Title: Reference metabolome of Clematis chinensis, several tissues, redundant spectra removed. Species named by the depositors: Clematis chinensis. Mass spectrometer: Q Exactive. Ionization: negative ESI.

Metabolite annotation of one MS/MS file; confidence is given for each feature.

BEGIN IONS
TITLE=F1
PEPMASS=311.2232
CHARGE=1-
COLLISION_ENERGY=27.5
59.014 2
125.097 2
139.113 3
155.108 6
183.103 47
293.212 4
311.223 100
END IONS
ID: The ion is C18H31O4-. (p = 1.00).
Assigned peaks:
- 59.014 C2H3O2-
- 139.113 C9H15O-
- 155.108 C9H15O2-
- 183.103 C10H15O3-
- 293.212 C18H29O3- (loss of H2O)
- 311.223 C18H31O4- precursor

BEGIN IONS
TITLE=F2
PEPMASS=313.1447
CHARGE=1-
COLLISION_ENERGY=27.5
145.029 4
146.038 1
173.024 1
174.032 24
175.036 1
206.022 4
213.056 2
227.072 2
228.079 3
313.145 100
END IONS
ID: C19H21O4-; most likely C19H22O4 as [M-H]-. No structure assigned. Likely class: Coumarins and derivatives. (p = 0.99).
Assigned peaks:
- 145.029 C9H5O2-
- 174.032 C10H6O3-•
- 213.056 C13H9O3-
- 227.072 C14H11O3- (loss of C5H10O)
- 228.079 C14H12O3-•
- 313.145 C19H21O4- precursor

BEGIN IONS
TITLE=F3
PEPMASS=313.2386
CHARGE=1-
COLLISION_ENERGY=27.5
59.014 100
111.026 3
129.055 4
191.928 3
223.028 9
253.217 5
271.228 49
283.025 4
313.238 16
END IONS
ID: C18H33O4-; most likely C18H34O4 as [M-H]-. No structure assigned. Likely class: Fatty Acyls. (p = 0.98).
Ranked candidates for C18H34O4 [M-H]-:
- 11-acetyloxyhexadecanoic acid, CCCCCC(CCCCCCCCCC(=O)O)OC(C)=O: 0.10
- 8-acetyloxyhexadecanoic acid, CCCCCCCCC(CCCCCCC(=O)O)OC(C)=O: 0.10
- 7-acetyloxyhexadecanoic acid, CCCCCCCCCC(CCCCCC(=O)O)OC(C)=O: 0.08
- 9-acetyloxyhexadecanoic acid, CCCCCCCC(CCCCCCCC(=O)O)OC(C)=O: 0.07
- something else: 0.65
Assigned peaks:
- 59.014 C2H3O2-
- 253.217 C16H29O2- (loss of C2H4O2)
- 271.228 C16H31O3- (loss of C2H2O)
- 313.238 C18H33O4- precursor

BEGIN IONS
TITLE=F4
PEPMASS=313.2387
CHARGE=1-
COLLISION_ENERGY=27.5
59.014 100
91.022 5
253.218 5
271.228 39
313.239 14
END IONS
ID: C18H33O4-; most likely C18H34O4 as [M-H]-. No structure assigned. (p = 0.99).
Ranked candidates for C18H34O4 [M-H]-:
- 11-acetyloxyhexadecanoic acid, CCCCCC(CCCCCCCCCC(=O)O)OC(C)=O: 0.10
- 8-acetyloxyhexadecanoic acid, CCCCCCCCC(CCCCCCC(=O)O)OC(C)=O: 0.10
- 7-acetyloxyhexadecanoic acid, CCCCCCCCCC(CCCCCC(=O)O)OC(C)=O: 0.08
- 9-acetyloxyhexadecanoic acid, CCCCCCCC(CCCCCCCC(=O)O)OC(C)=O: 0.07
- something else: 0.65
Assigned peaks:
- 59.014 C2H3O2-
- 253.218 C16H29O2- (loss of C2H4O2)
- 271.228 C16H31O3- (loss of C2H2O)
- 313.239 C18H33O4- precursor

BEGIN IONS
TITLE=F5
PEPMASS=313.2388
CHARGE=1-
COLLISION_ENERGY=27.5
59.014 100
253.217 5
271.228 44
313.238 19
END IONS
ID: C18H33O4-; most likely C18H34O4 as [M-H]-. No structure assigned. Likely class: Fatty Acyls. (p = 0.99).
Ranked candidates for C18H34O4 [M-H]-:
- 11-acetyloxyhexadecanoic acid, CCCCCC(CCCCCCCCCC(=O)O)OC(C)=O: 0.10
- 8-acetyloxyhexadecanoic acid, CCCCCCCCC(CCCCCCC(=O)O)OC(C)=O: 0.10
- 7-acetyloxyhexadecanoic acid, CCCCCCCCCC(CCCCCC(=O)O)OC(C)=O: 0.08
- 9-acetyloxyhexadecanoic acid, CCCCCCCC(CCCCCCCC(=O)O)OC(C)=O: 0.07
- something else: 0.65
Assigned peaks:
- 59.014 C2H3O2-
- 253.217 C16H29O2- (loss of C2H4O2)
- 271.228 C16H31O3- (loss of C2H2O)
- 313.238 C18H33O4- precursor

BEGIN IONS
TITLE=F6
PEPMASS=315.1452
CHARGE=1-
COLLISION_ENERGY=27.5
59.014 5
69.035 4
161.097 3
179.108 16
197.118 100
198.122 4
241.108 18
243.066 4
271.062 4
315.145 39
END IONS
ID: The ion is C15H23O7-. (p = 1.00).
Assigned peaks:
- 59.014 C2H3O2-
- 179.108 C11H15O2-
- 197.118 C11H17O3-
- 241.108 C12H17O5- (loss of C3H6O2)
- 315.145 C15H23O7- precursor

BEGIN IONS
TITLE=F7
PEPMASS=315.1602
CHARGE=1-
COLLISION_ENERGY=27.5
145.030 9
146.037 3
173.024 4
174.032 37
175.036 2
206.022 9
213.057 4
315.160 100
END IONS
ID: C19H23O4-; most likely C19H24O4 as [M-H]-. No structure assigned. (p = 0.81).
Assigned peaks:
- 145.030 C9H5O2-
- 174.032 C10H6O3-•
- 213.057 C13H9O3-
- 315.160 C19H23O4- precursor

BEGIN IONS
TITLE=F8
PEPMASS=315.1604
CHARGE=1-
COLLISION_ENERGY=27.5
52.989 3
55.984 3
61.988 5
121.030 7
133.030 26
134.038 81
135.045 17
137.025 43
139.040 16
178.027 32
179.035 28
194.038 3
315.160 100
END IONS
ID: C19H23O4-; most likely C19H24O4 as [M-H]-. No structure assigned. (p = 0.98).
Ranked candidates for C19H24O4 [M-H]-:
- CC(C)=CCCC(C)=CCOC(=O)C=Cc1ccc(O)c(O)c1: 0.12
- bornyl-caffeate, CC1(C)C2CCC1(C)C(OC(=O)C=Cc1ccc(O)c(O)c1)C2: 0.10
- dec-1-ynyl 3-(3,4-dihydroxyphenyl)prop-2-enoate, CCCCCCCCC#COC(=O)C=Cc1ccc(O)c(O)c1: 0.07
- something else: 0.71
Assigned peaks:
- 121.030 C7H5O2-
- 133.030 C8H5O2-
- 134.038 C8H6O2-•
- 135.045 C8H7O2-
- 137.025 C7H5O3-
- 139.040 C7H7O3-
- 178.027 C9H6O4-•
- 179.035 C9H7O4-
- 315.160 C19H23O4- precursor

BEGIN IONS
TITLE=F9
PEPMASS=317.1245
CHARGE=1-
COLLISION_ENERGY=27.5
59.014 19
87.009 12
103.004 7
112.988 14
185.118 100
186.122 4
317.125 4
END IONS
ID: The ion is C14H21O8-. (p = 1.00).
Assigned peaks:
- 59.014 C2H3O2-
- 87.009 C3H3O3-
- 103.004 C3H3O4-
- 112.988 C4HO4-
- 185.118 C10H17O3-
- 317.125 C14H21O8- precursor

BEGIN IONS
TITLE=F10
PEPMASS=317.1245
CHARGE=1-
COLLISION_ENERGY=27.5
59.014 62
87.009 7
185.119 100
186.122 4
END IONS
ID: The ion is C14H21O8-. (p = 1.00).
Assigned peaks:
- 59.014 C2H3O2-
- 87.009 C3H3O3-
- 185.119 C10H17O3-

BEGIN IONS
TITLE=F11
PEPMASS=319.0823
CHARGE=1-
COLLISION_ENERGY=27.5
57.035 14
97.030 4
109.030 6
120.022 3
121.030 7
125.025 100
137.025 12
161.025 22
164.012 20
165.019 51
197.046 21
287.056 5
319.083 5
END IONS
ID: C16H15O7-; most likely C16H16O7 as [M-H]-. No structure assigned. (p = 1.00).
Ranked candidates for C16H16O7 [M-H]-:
- COC1(O)Cc2c(O)cc(O)cc2OC1c1ccc(O)c(O)c1: 0.19
- COC1(c2ccc(O)c(O)c2)Oc2cc(O)cc(O)c2CC1O: 0.17
- COC1(O)c2ccc(O)cc2OC(c2ccc(O)c(O)c2)C1O: 0.04
- something else: 0.60
Assigned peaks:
- 57.035 C3H5O-
- 109.030 C6H5O2-
- 121.030 C7H5O2-
- 125.025 C6H5O3-
- 137.025 C7H5O3-
- 161.025 C9H5O3-
- 165.019 C8H5O4-
- 197.046 C9H9O5-
- 287.056 C15H11O6- (loss of CH4O)
- 319.083 C16H15O7- precursor

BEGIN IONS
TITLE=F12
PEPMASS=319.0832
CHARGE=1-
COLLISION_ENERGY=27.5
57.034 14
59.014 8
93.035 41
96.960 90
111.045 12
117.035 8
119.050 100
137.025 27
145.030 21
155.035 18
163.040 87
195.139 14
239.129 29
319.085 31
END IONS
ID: C16H15O7-; most likely C16H16O7 as [M-H]-. No structure assigned. (p = 0.95).
Ranked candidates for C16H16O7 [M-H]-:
- O=C(C=Cc1ccc(O)cc1)OC1CC(C(=O)O)=CC(O)C1O: 0.06
- 3-p-Coumaroyl-1,5-quinolactone, O=C(C=Cc1ccc(O)cc1)OC1CC2(O)CC(OC2=O)C1O: 0.04
- something else: 0.90
Assigned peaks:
- 57.034 C3H5O-
- 59.014 C2H3O2-
- 93.035 C6H5O-
- 111.045 C6H7O2-
- 117.035 C8H5O-
- 119.050 C8H7O-
- 137.025 C7H5O3-
- 145.030 C9H5O2-
- 155.035 C7H7O4-
- 163.040 C9H7O3-
- 319.085 C16H15O7- precursor

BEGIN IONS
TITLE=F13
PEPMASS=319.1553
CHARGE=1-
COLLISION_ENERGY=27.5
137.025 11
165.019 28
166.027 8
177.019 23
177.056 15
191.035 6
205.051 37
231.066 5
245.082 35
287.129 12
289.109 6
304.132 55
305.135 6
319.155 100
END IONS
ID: C18H23O5-; most likely C18H24O5 as [M-H]-. No structure assigned. (p = 0.99).
Assigned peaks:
- 137.025 C7H5O3-
- 165.019 C8H5O4-
- 166.027 C8H6O4-•
- 177.019 C9H5O4-
- 177.056 C10H9O3-
- 191.035 C10H7O4-
- 205.051 C11H9O4-
- 231.066 C13H11O4- (loss of C5H12O)
- 245.082 C14H13O4- (loss of C4H10O)
- 287.129 C17H19O4- (loss of CH4O)
- 289.109 C16H17O5- (loss of C2H6)
- 304.132 C17H20O5-•
- 319.155 C18H23O5- precursor

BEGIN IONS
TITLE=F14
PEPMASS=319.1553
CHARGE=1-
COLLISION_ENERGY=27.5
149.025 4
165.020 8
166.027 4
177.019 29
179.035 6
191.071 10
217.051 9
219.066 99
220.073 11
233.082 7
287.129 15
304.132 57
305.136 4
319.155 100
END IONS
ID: C18H23O5-; most likely C18H24O5 as [M-H]-. No structure assigned. (p = 0.98).
Assigned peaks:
- 165.020 C8H5O4-
- 177.019 C9H5O4-
- 179.035 C9H7O4-
- 191.071 C11H11O3-
- 217.051 C12H9O4-
- 219.066 C12H11O4-
- 233.082 C13H13O4- (loss of C5H10O)
- 287.129 C17H19O4- (loss of CH4O)
- 304.132 C17H20O5-•
- 319.155 C18H23O5- precursor

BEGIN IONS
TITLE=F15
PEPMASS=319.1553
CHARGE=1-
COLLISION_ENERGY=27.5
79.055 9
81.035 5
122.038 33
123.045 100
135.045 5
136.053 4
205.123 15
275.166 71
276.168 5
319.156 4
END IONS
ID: C18H23O5-; most likely C18H24O5 as [M-H]-. No structure assigned. (p = 0.95).
Assigned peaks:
- 79.055 C6H7-
- 81.035 C5H5O-
- 122.038 C7H6O2-•
- 123.045 C7H7O2-
- 135.045 C8H7O2-
- 205.123 C13H17O2-
- 275.166 C17H23O3- (loss of CO2)
- 319.156 C18H23O5- precursor

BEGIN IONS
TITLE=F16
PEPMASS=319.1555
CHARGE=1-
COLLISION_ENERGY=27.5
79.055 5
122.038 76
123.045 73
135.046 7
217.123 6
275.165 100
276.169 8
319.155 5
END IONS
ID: C18H23O5-; most likely C18H24O5 as [M-H]-. No structure assigned. (p = 0.95).
Assigned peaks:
- 79.055 C6H7-
- 122.038 C7H6O2-•
- 123.045 C7H7O2-
- 135.046 C8H7O2-
- 217.123 C14H17O2-
- 275.165 C17H23O3- (loss of CO2)
- 319.155 C18H23O5- precursor

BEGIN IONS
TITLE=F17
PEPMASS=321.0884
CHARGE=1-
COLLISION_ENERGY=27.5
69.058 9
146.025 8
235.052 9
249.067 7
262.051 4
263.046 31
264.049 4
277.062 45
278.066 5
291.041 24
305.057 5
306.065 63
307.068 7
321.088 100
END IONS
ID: C18H13N2O4-; most likely C18H14N2O4 as [M-H]-. No structure assigned. (p = 0.99).
Assigned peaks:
- 249.067 C15H9N2O2- (loss of C3H4O2)
- 277.062 C16H9N2O3- (loss of C2H4O)
- 305.057 C17H9N2O4- (loss of CH4)
- 306.065 C17H10N2O4-•
- 321.088 C18H13N2O4- precursor

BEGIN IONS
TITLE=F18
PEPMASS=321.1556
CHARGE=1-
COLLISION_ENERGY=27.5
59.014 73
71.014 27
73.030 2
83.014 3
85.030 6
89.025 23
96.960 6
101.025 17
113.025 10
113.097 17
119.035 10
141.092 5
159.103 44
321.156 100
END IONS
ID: C14H25O8-; most likely C14H26O8 as [M-H]-. No structure assigned. (p = 0.99).
Ranked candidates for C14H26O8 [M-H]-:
- CCCCCCC(OC1OC(CO)C(O)C(O)C1O)C(=O)O (in silico): 0.16
- something else: 0.84
Assigned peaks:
- 59.014 C2H3O2-
- 71.014 C3H3O2-
- 85.030 C4H5O2-
- 89.025 C3H5O3-
- 101.025 C4H5O3-
- 113.025 C5H5O3-
- 113.097 C7H13O-
- 119.035 C4H7O4-
- 141.092 C8H13O2-
- 159.103 C8H15O3-
- 321.156 C14H25O8- precursor

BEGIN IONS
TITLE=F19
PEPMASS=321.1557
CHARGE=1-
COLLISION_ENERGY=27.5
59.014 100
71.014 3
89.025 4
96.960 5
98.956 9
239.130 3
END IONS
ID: C14H25O8-; most likely C14H26O8 as [M-H]-. No structure assigned. (p = 0.70).
Assigned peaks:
- 59.014 C2H3O2-
- 89.025 C3H5O3-

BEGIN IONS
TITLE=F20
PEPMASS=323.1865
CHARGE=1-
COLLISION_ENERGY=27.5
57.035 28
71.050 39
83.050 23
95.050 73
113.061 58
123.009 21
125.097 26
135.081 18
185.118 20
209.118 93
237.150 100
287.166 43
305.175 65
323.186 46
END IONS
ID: C18H27O5-; most likely C18H28O5 as [M-H]-. No structure assigned. (p = 0.97).
Assigned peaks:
- 57.035 C3H5O-
- 71.050 C4H7O-
- 83.050 C5H7O-
- 95.050 C6H7O-
- 113.061 C6H9O2-
- 125.097 C8H13O-
- 135.081 C9H11O-
- 185.118 C10H17O3-
- 209.118 C12H17O3-
- 237.150 C14H21O3- (loss of C4H6O2)
- 287.166 C18H23O3- (loss of 2 H2O)
- 305.175 C18H25O4- (loss of H2O)
- 323.186 C18H27O5- precursor

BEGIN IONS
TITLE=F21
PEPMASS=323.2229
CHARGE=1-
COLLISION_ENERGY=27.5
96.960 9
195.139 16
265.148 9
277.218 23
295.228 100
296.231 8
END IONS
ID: The ion is C19H31O4-. (p = 0.99).
Assigned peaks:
- 195.139 C12H19O2-
- 277.218 C18H29O2- (loss of CH2O2)
- 295.228 C18H31O3- (loss of CO)

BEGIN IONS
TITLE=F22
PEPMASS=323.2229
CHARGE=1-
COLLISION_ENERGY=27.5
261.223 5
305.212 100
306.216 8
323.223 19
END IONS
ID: The ion is C19H31O4-. (p = 1.00).
Assigned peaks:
- 261.223 C18H29O- (loss of CH2O3)
- 305.212 C19H29O3- (loss of H2O)
- 323.223 C19H31O4- precursor

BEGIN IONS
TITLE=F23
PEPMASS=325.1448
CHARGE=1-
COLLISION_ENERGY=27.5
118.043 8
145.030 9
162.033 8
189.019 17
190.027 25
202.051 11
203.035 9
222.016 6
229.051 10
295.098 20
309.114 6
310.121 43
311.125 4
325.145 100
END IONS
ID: C20H21O4-; most likely C20H22O4 as [M-H]-. No structure assigned. (p = 0.99).
Assigned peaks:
- 118.043 C8H6O-•
- 145.030 C9H5O2-
- 162.033 C9H6O3-•
- 190.027 C10H6O4-•
- 203.035 C11H7O4-
- 229.051 C13H9O4- (loss of C7H12)
- 295.098 C18H15O4- (loss of C2H6)
- 309.114 C19H17O4- (loss of CH4)
- 310.121 C19H18O4-•
- 325.145 C20H21O4- precursor

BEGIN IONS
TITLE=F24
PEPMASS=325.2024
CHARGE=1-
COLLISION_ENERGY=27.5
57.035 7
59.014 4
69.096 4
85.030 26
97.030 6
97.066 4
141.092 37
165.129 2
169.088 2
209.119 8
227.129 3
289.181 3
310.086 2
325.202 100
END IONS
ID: C18H29O5-; most likely C18H30O5 as [M-H]-. No structure assigned. (p = 0.93).
Assigned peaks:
- 57.035 C3H5O-
- 59.014 C2H3O2-
- 85.030 C4H5O2-
- 97.030 C5H5O2-
- 97.066 C6H9O-
- 141.092 C8H13O2-
- 165.129 C11H17O-
- 169.088 C9H13O3-
- 209.119 C12H17O3-
- 227.129 C12H19O4- (loss of C6H10O)
- 289.181 C18H25O3- (loss of 2 H2O)
- 325.202 C18H29O5- precursor

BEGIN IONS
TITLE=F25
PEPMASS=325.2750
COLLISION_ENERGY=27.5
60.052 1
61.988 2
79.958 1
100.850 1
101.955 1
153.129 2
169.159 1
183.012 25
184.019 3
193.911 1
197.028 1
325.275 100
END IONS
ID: Not annotated.

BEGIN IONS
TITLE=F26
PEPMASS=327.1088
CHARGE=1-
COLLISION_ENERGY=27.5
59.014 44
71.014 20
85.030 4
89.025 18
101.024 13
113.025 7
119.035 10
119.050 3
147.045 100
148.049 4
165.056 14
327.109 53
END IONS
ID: C15H19O8-; most likely C15H20O8 as [M-H]-. No structure assigned. (p = 1.00).
Ranked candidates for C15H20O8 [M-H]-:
- O=C(O)C(Cc1ccccc1)OC1OC(CO)C(O)C(O)C1O (in silico): 0.22
- something else: 0.78
Assigned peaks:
- 59.014 C2H3O2-
- 71.014 C3H3O2-
- 85.030 C4H5O2-
- 89.025 C3H5O3-
- 101.024 C4H5O3-
- 113.025 C5H5O3-
- 119.035 C4H7O4-
- 147.045 C9H7O2-
- 165.056 C9H9O3-
- 327.109 C15H19O8- precursor

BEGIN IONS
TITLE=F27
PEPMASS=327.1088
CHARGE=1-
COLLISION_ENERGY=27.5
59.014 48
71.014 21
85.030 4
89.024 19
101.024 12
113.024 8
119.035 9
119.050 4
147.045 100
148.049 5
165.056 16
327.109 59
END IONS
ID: C15H19O8-; most likely C15H20O8 as [M-H]-. No structure assigned. (p = 1.00).
Ranked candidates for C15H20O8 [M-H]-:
- O=C(O)C(Cc1ccccc1)OC1OC(CO)C(O)C(O)C1O (in silico): 0.22
- something else: 0.78
Assigned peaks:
- 59.014 C2H3O2-
- 71.014 C3H3O2-
- 85.030 C4H5O2-
- 89.024 C3H5O3-
- 101.024 C4H5O3-
- 113.024 C5H5O3-
- 119.035 C4H7O4-
- 147.045 C9H7O2-
- 165.056 C9H9O3-
- 327.109 C15H19O8- precursor

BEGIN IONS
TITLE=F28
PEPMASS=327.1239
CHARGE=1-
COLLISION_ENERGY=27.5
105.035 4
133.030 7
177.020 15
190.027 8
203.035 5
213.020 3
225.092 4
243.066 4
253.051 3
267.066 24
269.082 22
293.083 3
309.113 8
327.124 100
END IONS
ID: C19H19O5-; most likely C19H20O5 as [M-H]-. No structure assigned. (p = 0.99).
Assigned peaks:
- 105.035 C7H5O-
- 133.030 C8H5O2-
- 177.020 C9H5O4-
- 190.027 C10H6O4-•
- 203.035 C11H7O4-
- 225.092 C15H13O2-
- 243.066 C14H11O4- (loss of C5H8O)
- 253.051 C15H9O4- (loss of C4H10O)
- 267.066 C16H11O4- (loss of C3H8O)
- 269.082 C16H13O4- (loss of C3H6O)
- 293.083 C18H13O4- (loss of CH6O)
- 309.113 C19H17O4- (loss of H2O)
- 327.124 C19H19O5- precursor

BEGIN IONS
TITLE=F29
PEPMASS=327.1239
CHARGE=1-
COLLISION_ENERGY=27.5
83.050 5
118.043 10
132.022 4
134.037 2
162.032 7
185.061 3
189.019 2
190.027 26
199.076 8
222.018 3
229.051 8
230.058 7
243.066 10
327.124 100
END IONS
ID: C19H19O5-; most likely C19H20O5 as [M-H]-. No structure assigned. (p = 1.00).
Assigned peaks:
- 83.050 C5H7O-
- 118.043 C8H6O-•
- 162.032 C9H6O3-•
- 185.061 C12H9O2-
- 190.027 C10H6O4-•
- 199.076 C13H11O2-
- 229.051 C13H9O4- (loss of C6H10O)
- 230.058 C13H10O4-•
- 243.066 C14H11O4- (loss of C5H8O)
- 327.124 C19H19O5- precursor

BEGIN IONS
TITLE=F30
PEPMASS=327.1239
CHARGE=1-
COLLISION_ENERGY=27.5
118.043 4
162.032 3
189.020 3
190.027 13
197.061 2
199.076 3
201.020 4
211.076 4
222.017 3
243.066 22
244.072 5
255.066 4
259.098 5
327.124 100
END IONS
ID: C19H19O5-; most likely C19H20O5 as [M-H]-. No structure assigned. (p = 0.97).
Assigned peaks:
- 118.043 C8H6O-•
- 162.032 C9H6O3-•
- 190.027 C10H6O4-•
- 197.061 C13H9O2-
- 199.076 C13H11O2-
- 211.076 C14H11O2-
- 243.066 C14H11O4- (loss of C5H8O)
- 255.066 C15H11O4- (loss of C4H8O)
- 259.098 C15H15O4- (loss of C4H4O)
- 327.124 C19H19O5- precursor

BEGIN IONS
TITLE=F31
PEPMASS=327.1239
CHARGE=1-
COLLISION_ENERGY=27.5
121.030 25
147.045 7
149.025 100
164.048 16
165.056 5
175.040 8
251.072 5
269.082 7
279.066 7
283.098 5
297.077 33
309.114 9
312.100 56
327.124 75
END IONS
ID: C19H19O5-; most likely C19H20O5 as [M-H]-. No structure assigned. (p = 0.96).
Assigned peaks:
- 121.030 C7H5O2-
- 147.045 C9H7O2-
- 149.025 C8H5O3-
- 164.048 C9H8O3-•
- 165.056 C9H9O3-
- 175.040 C10H7O3-
- 251.072 C16H11O3- (loss of C3H8O2)
- 269.082 C16H13O4- (loss of C3H6O)
- 279.066 C17H11O4- (loss of C2H8O)
- 283.098 C17H15O4- (loss of C2H4O)
- 297.077 C17H13O5- (loss of C2H6)
- 309.114 C19H17O4- (loss of H2O)
- 312.100 C18H16O5-•
- 327.124 C19H19O5- precursor

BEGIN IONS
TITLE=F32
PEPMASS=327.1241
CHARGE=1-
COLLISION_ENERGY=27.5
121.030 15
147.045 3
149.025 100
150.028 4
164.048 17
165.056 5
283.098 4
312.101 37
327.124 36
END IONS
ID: C19H19O5-; most likely C19H20O5 as [M-H]-. No structure assigned. (p = 0.99).
Assigned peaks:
- 121.030 C7H5O2-
- 149.025 C8H5O3-
- 164.048 C9H8O3-•
- 165.056 C9H9O3-
- 312.101 C18H16O5-•
- 327.124 C19H19O5- precursor

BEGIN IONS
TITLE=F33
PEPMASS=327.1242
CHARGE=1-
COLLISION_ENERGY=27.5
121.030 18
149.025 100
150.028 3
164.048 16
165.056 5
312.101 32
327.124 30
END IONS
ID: C19H19O5-; most likely C19H20O5 as [M-H]-. No structure assigned. (p = 0.99).
Assigned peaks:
- 121.030 C7H5O2-
- 149.025 C8H5O3-
- 164.048 C9H8O3-•
- 165.056 C9H9O3-
- 312.101 C18H16O5-•
- 327.124 C19H19O5- precursor
